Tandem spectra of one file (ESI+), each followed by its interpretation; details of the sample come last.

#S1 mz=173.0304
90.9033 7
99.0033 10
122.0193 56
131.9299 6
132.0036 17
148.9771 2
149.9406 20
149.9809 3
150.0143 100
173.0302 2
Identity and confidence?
No annotation. RT = 13.5 min

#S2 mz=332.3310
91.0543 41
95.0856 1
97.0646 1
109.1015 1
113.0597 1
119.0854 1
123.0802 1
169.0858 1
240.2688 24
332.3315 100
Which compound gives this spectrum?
[M]+ of C23H42N: Benzyl-dimethyl-tetradecylammonium, CCCCCCCCCCCCCC[N+](C)(C)Cc1ccccc1, or an isomer much like it. Confidence 0.97. RT = 10.5 min.
Fragment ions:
91.0543: C7H7+
240.2688: C16H34N+ (loss of C7H8)
332.3315: C23H42N+ precursor
Ranked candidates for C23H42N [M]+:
Benzyl-dimethyl-tetradecylammonium, CCCCCCCCCCCCCC[N+](C)(C)Cc1ccccc1 0.97
not listed 0.03

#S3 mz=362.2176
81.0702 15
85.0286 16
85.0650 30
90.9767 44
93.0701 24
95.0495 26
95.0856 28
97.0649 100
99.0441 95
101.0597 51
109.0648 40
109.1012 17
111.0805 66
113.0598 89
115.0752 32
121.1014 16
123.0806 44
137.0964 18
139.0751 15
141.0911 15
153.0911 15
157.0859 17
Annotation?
Ion C17H32NO7+, likely [M+NH4]+ of C17H28O7; structure open. Confidence 0.93. RT = 11.2 min.
Fragment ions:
81.0702: C6H9+
85.0286: C4H5O2+
85.0650: C5H9O+
93.0701: C7H9+
95.0495: C6H7O+
95.0856: C7H11+
97.0649: C6H9O+
99.0441: C5H7O2+
101.0597: C5H9O2+
109.0648: C7H9O+
109.1012: C8H13+
111.0805: C7H11O+
113.0598: C6H9O2+
115.0752: C6H11O2+
121.1014: C9H13+
137.0964: C9H13O+
139.0751: C8H11O2+
141.0911: C8H13O2+
153.0911: C9H13O2+
157.0859: C8H13O3+

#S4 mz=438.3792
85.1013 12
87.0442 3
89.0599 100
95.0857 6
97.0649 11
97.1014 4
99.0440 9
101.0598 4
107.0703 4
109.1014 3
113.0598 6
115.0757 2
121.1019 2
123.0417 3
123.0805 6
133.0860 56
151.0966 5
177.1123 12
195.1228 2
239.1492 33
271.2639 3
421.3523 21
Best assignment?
Ion C23H52NO6+, likely [M+NH4]+ of C23H48O6; structure open. Confidence 0.96. RT = 11.1 min.
Fragment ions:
85.1013: C6H13+
95.0857: C7H11+
97.0649: C6H9O+
99.0440: C5H7O2+
113.0598: C6H9O2+
151.0966: C6H15O4+
239.1492: C10H23O6+ (loss of C13H29N)
421.3523: C23H49O6+ (loss of NH3)
Ranked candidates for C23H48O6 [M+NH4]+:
2-[2-[2-[2-(2-tridecoxyethoxy)ethoxy]ethoxy]ethoxy]ethanol, CCCCCCCCCCCCCOCCOCCOCCOCCOCCO 0.30
not listed 0.70

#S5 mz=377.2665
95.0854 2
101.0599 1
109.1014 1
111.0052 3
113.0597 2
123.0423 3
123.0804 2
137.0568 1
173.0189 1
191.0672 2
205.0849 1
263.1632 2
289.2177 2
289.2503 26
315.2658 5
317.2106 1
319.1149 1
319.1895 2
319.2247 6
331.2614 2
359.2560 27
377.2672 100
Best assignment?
Ion C21H38NaO4+, likely [M+Na]+ of C21H38O4; structure open. Confidence 0.95. RT = 10.4 min.
Fragment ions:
95.0854: C7H11+
101.0599: C5H9O2+
109.1014: C8H13+
111.0052: C3H4NaO3+
113.0597: C6H9O2+
191.0672: C9H12NaO3+ (loss of C12H26O)
289.2177: C19H29O2+ (loss of C2H9NaO2)
289.2503: C18H34NaO+ (loss of C3H4O3)
315.2658: C20H36NaO+ (loss of CH2O3)
319.1895: C17H28NaO4+ (loss of C4H10)
319.2247: C18H32NaO3+ (loss of C3H6O)
331.2614: C20H36NaO2+ (loss of CH2O2)
359.2560: C21H36NaO3+ (loss of H2O)
377.2672: C21H38NaO4+ precursor
Ranked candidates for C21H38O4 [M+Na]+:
Rioprostil, CCCCC(C)(O)CC=CC1C(O)CC(=O)C1CCCCCCCO 0.12
CCCCC(CC)CC(C)=CC1(CC)CC(CC)C(CC(=O)O)OO1 0.06
not listed 0.82

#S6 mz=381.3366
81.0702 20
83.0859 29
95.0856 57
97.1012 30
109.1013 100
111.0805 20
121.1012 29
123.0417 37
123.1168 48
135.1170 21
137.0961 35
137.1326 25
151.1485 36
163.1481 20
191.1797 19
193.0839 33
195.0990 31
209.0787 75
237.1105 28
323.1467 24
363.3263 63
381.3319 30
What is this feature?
Composition C24H45O3+; not identified further. Confidence 0.98. RT = 11.1 min.
Fragment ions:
81.0702: C6H9+
83.0859: C6H11+
95.0856: C7H11+
97.1012: C7H13+
109.1013: C8H13+
111.0805: C7H11O+
121.1012: C9H13+
123.1168: C9H15+
135.1170: C10H15+
137.0961: C9H13O+
137.1326: C10H17+
151.1485: C11H19+
163.1481: C12H19+
191.1797: C14H23+ (loss of C10H22O3)
363.3263: C24H43O2+ (loss of H2O)

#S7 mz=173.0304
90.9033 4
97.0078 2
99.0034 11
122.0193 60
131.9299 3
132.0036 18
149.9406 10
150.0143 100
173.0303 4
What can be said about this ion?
Not annotated. RT = 13.2 min

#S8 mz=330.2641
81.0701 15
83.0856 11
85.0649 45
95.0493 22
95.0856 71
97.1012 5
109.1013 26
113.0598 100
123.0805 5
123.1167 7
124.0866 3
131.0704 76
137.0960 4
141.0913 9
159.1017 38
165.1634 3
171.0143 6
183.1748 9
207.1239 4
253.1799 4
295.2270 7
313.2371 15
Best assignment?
Composition C18H36NO4+; not identified further. Confidence 1.00. RT = 10.4 min.
Fragment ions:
81.0701: C6H9+
83.0856: C6H11+
85.0649: C5H9O+
95.0493: C6H7O+
95.0856: C7H11+
97.1012: C7H13+
109.1013: C8H13+
113.0598: C6H9O2+
123.1167: C9H15+
131.0704: C6H11O3+ (loss of C12H25NO)
141.0913: C8H13O2+ (loss of C10H23NO2)
159.1017: C8H15O3+ (loss of C10H21NO)
183.1748: C12H23O+ (loss of C6H13NO3)
295.2270: C18H31O3+ (loss of H2O + NH3)
313.2371: C18H33O4+ (loss of NH3)

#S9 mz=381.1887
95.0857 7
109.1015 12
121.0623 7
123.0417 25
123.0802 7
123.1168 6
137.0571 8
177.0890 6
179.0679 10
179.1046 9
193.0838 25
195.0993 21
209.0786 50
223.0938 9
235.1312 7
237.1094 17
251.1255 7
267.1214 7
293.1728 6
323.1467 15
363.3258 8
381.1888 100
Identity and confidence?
Ion C18H30NaO7+, likely [M+Na]+ of C18H30O7; structure open. Confidence 0.95. RT = 11.2 min.
Fragment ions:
95.0857: C7H11+
109.1015: C8H13+
121.0623: C6H10NaO+
123.1168: C9H15+
177.0890: C9H14NaO2+
179.0679: C8H12NaO3+
179.1046: C9H16NaO2+
193.0838: C9H14NaO3+ (loss of C9H16O4)
195.0993: C9H16NaO3+ (loss of C9H14O4)
209.0786: C9H14NaO4+ (loss of C9H16O3)
223.0938: C10H16NaO4+ (loss of C8H14O3)
235.1312: C12H20NaO3+ (loss of C6H10O4)
237.1094: C11H18NaO4+ (loss of C7H12O3)
251.1255: C12H20NaO4+ (loss of C6H10O3)
267.1214: C12H20NaO5+ (loss of C6H10O2)
293.1728: C15H26NaO4+ (loss of C3H4O3)
323.1467: C15H24NaO6+ (loss of C3H6O)
381.1888: C18H30NaO7+ precursor

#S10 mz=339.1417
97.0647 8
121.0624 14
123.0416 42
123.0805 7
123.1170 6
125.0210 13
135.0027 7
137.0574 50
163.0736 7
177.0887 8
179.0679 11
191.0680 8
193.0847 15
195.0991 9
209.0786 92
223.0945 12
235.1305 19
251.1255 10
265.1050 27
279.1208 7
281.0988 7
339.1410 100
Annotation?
Ion C15H24NaO7+, likely [M+Na]+ of C15H24O7; structure open. Confidence 0.90. RT = 11.7 min.
Fragment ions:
97.0647: C6H9O+
121.0624: C6H10NaO+
123.1170: C9H15+
125.0210: C4H6NaO3+
163.0736: C8H12NaO2+ (loss of C7H12O5)
177.0887: C9H14NaO2+ (loss of C6H10O5)
179.0679: C8H12NaO3+ (loss of C7H12O4)
191.0680: C9H12NaO3+ (loss of C6H12O4)
195.0991: C9H16NaO3+ (loss of C6H8O4)
209.0786: C9H14NaO4+ (loss of C6H10O3)
223.0945: C10H16NaO4+ (loss of C5H8O3)
235.1305: C12H20NaO3+ (loss of C3H4O4)
251.1255: C12H20NaO4+ (loss of C3H4O3)
265.1050: C12H18NaO5+ (loss of C3H6O2)
279.1208: C13H20NaO5+ (loss of C2H4O2)
281.0988: C12H18NaO6+ (loss of C3H6O)
339.1410: C15H24NaO7+ precursor

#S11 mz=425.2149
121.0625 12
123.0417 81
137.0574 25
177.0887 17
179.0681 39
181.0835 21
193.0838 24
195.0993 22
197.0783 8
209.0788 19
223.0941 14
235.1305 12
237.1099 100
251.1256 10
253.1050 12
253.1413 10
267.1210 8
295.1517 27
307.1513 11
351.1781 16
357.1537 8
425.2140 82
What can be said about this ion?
Ion C20H34NaO8+, likely [M+Na]+ of C20H34O8; structure open. Confidence 0.93. RT = 11.4 min.
Fragment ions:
121.0625: C6H10NaO+
177.0887: C9H14NaO2+
179.0681: C8H12NaO3+
181.0835: C8H14NaO3+
193.0838: C9H14NaO3+
195.0993: C9H16NaO3+
197.0783: C8H14NaO4+
209.0788: C9H14NaO4+
223.0941: C10H16NaO4+
235.1305: C12H20NaO3+ (loss of C8H14O5)
237.1099: C11H18NaO4+ (loss of C9H16O4)
251.1256: C12H20NaO4+ (loss of C8H14O4)
253.1050: C11H18NaO5+ (loss of C9H16O3)
253.1413: C12H22NaO4+ (loss of C8H12O4)
267.1210: C12H20NaO5+ (loss of C8H14O3)
295.1517: C14H24NaO5+ (loss of C6H10O3)
307.1513: C15H24NaO5+ (loss of C5H10O3)
351.1781: C17H28NaO6+ (loss of C3H6O2)
425.2140: C20H34NaO8+ precursor

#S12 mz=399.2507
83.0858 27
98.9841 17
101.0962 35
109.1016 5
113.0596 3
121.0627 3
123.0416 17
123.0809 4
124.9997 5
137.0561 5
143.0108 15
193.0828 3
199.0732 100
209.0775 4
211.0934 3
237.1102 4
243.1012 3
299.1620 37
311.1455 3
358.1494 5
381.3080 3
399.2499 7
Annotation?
[M+H]+ of C18H39O7P. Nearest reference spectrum Tri(butoxyethyl)phosphate, CCCCOCCOP(=O)(OCCOCCCC)OCCOCCCC; the fit is partial, so an isomer is as likely. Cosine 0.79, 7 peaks. RT = 10.5 min.
Fragment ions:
83.0858: C6H11+
98.9841: H4O4P+
101.0962: C6H13O+
124.9997: C2H6O4P+
143.0108: C2H8O5P+
199.0732: C6H16O5P+
299.1620: C12H28O6P+ (loss of C6H12O)
399.2499: C18H40O7P+ precursor

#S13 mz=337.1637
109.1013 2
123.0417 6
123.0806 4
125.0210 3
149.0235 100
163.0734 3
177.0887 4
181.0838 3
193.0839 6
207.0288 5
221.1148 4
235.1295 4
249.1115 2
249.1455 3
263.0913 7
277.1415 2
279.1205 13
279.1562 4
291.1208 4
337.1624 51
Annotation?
Not annotated. RT = 10.6 min

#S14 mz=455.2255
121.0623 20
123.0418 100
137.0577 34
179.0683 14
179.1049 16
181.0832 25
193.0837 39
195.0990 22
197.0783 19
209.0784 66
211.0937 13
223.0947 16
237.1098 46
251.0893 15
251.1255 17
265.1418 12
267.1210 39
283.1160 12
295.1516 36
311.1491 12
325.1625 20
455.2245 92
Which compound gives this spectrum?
Ion C21H36NaO9+, likely [M+Na]+ of C21H36O9; structure open. Confidence 0.92. RT = 10.8 min.
Fragment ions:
121.0623: C6H10NaO+
179.0683: C8H12NaO3+
179.1049: C9H16NaO2+
181.0832: C8H14NaO3+
193.0837: C9H14NaO3+
195.0990: C9H16NaO3+
197.0783: C8H14NaO4+
209.0784: C9H14NaO4+
211.0937: C9H16NaO4+
223.0947: C10H16NaO4+
237.1098: C11H18NaO4+
251.0893: C11H16NaO5+
251.1255: C12H20NaO4+
265.1418: C13H22NaO4+ (loss of C8H14O5)
267.1210: C12H20NaO5+ (loss of C9H16O4)
283.1160: C12H20NaO6+ (loss of C9H16O3)
295.1516: C14H24NaO5+ (loss of C7H12O4)
311.1491: C16H23O6+ (loss of C5H13NaO3)
325.1625: C15H26NaO6+ (loss of C6H10O3)
455.2245: C21H36NaO9+ precursor

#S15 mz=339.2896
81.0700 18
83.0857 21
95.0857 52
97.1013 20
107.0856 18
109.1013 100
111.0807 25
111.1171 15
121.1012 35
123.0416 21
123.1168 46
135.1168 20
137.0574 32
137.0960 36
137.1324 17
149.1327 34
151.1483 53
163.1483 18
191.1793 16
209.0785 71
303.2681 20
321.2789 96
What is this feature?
Composition C21H39O3+; not identified further. Confidence 0.99. RT = 10.8 min.
Fragment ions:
81.0700: C6H9+
83.0857: C6H11+
95.0857: C7H11+
97.1013: C7H13+
107.0856: C8H11+
109.1013: C8H13+
111.0807: C7H11O+
111.1171: C8H15+
121.1012: C9H13+
123.1168: C9H15+
135.1168: C10H15+
137.0960: C9H13O+
137.1324: C10H17+
149.1327: C11H17+ (loss of C10H22O3)
151.1483: C11H19+ (loss of C10H20O3)
163.1483: C12H19+ (loss of C9H20O3)
191.1793: C14H23+ (loss of C7H16O3)
303.2681: C21H35O+ (loss of 2 H2O)
321.2789: C21H37O2+ (loss of H2O)

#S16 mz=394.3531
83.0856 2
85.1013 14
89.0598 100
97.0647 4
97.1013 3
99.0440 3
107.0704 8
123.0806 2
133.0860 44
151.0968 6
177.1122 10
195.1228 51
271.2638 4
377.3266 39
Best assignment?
Ion C21H48NO5+, likely [M+NH4]+ of C21H44O5; structure open. Confidence 0.95. RT = 11.1 min.
Fragment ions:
85.1013: C6H13+
97.0647: C6H9O+
107.0704: C4H11O3+
151.0968: C6H15O4+
195.1228: C8H19O5+ (loss of C13H29N)
377.3266: C21H45O5+ (loss of NH3)
Ranked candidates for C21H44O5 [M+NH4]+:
2-[2-[2-(2-tridecoxyethoxy)ethoxy]ethoxy]ethanol, CCCCCCCCCCCCCOCCOCCOCCOCCO 0.30
2-[2-[2-[2-(11-methyldodecoxy)ethoxy]ethoxy]ethoxy]ethanol, CC(C)CCCCCCCCCCOCCOCCOCCOCCO 0.05
not listed 0.65

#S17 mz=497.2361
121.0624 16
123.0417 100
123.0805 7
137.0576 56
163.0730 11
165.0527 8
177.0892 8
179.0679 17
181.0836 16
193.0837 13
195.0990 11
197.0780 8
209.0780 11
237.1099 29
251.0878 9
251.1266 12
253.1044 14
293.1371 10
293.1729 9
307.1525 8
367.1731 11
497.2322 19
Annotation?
Ion C23H38NaO10+, likely [M+Na]+ of C23H38O10; structure open. Confidence 0.91. RT = 10.4 min.
Fragment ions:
121.0624: C6H10NaO+
163.0730: C8H12NaO2+
165.0527: C7H10NaO3+
177.0892: C9H14NaO2+
179.0679: C8H12NaO3+
181.0836: C8H14NaO3+
193.0837: C9H14NaO3+
195.0990: C9H16NaO3+
197.0780: C8H14NaO4+
209.0780: C9H14NaO4+
237.1099: C11H18NaO4+
251.1266: C12H20NaO4+
253.1044: C11H18NaO5+
293.1371: C14H22NaO5+
293.1729: C15H26NaO4+
307.1525: C15H24NaO5+ (loss of C8H14O5)
367.1731: C17H28NaO7+ (loss of C6H10O3)
497.2322: C23H38NaO10+ precursor

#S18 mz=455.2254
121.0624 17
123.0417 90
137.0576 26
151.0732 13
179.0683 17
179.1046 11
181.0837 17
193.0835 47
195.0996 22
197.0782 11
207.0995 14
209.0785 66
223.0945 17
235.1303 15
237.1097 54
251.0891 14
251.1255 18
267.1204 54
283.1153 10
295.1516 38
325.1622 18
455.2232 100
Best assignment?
Ion C21H36NaO9+, likely [M+Na]+ of C21H36O9; structure open. Confidence 0.92. RT = 11.6 min.
Fragment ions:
121.0624: C6H10NaO+
151.0732: C7H12NaO2+
179.0683: C8H12NaO3+
179.1046: C9H16NaO2+
181.0837: C8H14NaO3+
193.0835: C9H14NaO3+
195.0996: C9H16NaO3+
197.0782: C8H14NaO4+
207.0995: C10H16NaO3+
209.0785: C9H14NaO4+
223.0945: C10H16NaO4+
235.1303: C12H20NaO3+
237.1097: C11H18NaO4+
251.0891: C11H16NaO5+
251.1255: C12H20NaO4+
267.1204: C12H20NaO5+ (loss of C9H16O4)
283.1153: C12H20NaO6+ (loss of C9H16O3)
295.1516: C14H24NaO5+ (loss of C7H12O4)
325.1622: C15H26NaO6+ (loss of C6H10O3)
455.2232: C21H36NaO9+ precursor

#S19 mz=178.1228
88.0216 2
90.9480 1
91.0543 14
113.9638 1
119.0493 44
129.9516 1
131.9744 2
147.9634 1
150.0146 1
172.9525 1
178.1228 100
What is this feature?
Composition C11H16NO+; not identified further. Confidence 1.00. RT = 14.6 min.
Fragment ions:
91.0543: C7H7+ (loss of C4H9NO)
119.0493: C8H7O+ (loss of C3H9N)
178.1228: C11H16NO+ precursor
Ranked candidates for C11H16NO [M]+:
trimethyl(phenacyl)azanium, C[N+](C)(C)CC(=O)c1ccccc1 0.51
not listed 0.49

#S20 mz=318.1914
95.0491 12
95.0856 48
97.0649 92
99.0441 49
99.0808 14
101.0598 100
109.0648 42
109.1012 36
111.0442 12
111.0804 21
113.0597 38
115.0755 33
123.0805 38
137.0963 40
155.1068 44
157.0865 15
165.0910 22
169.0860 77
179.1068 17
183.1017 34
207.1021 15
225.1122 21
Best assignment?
Composition C15H28NO6+; not identified further. Confidence 0.94. RT = 11.1 min.
Fragment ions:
95.0491: C6H7O+
95.0856: C7H11+
97.0649: C6H9O+
99.0441: C5H7O2+
99.0808: C6H11O+
101.0598: C5H9O2+
109.0648: C7H9O+
109.1012: C8H13+
111.0442: C6H7O2+
111.0804: C7H11O+
113.0597: C6H9O2+
115.0755: C6H11O2+
137.0963: C9H13O+ (loss of C6H15NO5)
155.1068: C9H15O2+ (loss of C6H13NO4)
157.0865: C8H13O3+ (loss of C7H15NO3)
165.0910: C10H13O2+ (loss of C5H15NO4)
169.0860: C9H13O3+ (loss of C6H15NO3)
183.1017: C10H15O3+ (loss of C5H13NO3)
207.1021: C12H15O3+ (loss of C3H13NO3)
225.1122: C12H17O4+ (loss of C3H11NO2)

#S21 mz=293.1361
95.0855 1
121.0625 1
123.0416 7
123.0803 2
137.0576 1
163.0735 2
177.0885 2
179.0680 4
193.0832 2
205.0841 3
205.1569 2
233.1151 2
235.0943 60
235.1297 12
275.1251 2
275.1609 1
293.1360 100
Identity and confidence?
Ion C14H22NaO5+, likely [M+Na]+ of C14H22O5; structure open. Confidence 0.98. RT = 12.9 min.
Fragment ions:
179.0680: C8H12NaO3+ (loss of C6H10O2)
205.0841: C10H14NaO3+ (loss of C4H8O2)
235.0943: C11H16NaO4+ (loss of C3H6O)
235.1297: C12H20NaO3+ (loss of C2H2O2)
293.1360: C14H22NaO5+ precursor

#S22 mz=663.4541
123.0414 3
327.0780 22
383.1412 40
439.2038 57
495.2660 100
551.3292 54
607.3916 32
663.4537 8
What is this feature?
Putatively Tris(2,4-di-tert-butylphenyl)phosphate (C42H63O4P, [M+H]+): CC(C)(C)c1ccc(OP(=O)(Oc2ccc(C(C)(C)C)cc2C(C)(C)C)Oc2ccc(C(C)(C)C)cc2C(C)(C)C)c(C(C)(C)C)c1. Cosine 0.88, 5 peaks. RT = 13.1 min.
Fragment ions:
383.1412: C22H24O4P+
439.2038: C26H32O4P+
495.2660: C30H40O4P+ (loss of C12H24)
551.3292: C34H48O4P+ (loss of C8H16)
607.3916: C38H56O4P+ (loss of C4H8)
663.4537: C42H64O4P+ precursor

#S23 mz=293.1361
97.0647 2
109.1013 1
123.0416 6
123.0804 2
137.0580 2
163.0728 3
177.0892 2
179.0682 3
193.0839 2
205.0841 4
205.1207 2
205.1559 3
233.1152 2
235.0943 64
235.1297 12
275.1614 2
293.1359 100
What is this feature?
Ion C14H22NaO5+, likely [M+Na]+ of C14H22O5; structure open. Confidence 0.97. RT = 11.7 min.
Fragment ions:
163.0728: C8H12NaO2+ (loss of C6H10O3)
179.0682: C8H12NaO3+ (loss of C6H10O2)
205.0841: C10H14NaO3+ (loss of C4H8O2)
205.1559: C12H22NaO+ (loss of C2O4)
235.0943: C11H16NaO4+ (loss of C3H6O)
235.1297: C12H20NaO3+ (loss of C2H2O2)
293.1359: C14H22NaO5+ precursor

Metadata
Species named by the depositors: Coral
Instrument: Q Exactive
Study: Coral Organelles
Tags: Coral, non-targted metabolomics
